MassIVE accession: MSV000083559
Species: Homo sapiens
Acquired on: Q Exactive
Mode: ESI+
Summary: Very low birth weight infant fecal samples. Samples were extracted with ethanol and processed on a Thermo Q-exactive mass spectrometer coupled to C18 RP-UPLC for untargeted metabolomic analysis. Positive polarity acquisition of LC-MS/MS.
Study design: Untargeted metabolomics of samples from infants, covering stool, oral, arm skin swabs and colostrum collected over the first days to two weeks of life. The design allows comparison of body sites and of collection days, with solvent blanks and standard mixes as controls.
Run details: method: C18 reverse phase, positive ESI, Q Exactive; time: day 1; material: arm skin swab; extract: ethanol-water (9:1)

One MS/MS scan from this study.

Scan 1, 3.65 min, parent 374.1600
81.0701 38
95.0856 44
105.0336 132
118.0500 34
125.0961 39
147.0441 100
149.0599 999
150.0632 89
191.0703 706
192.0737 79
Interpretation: Likely formula C20H20O6 ([M+NH4]+, ion C20H24NO6+).
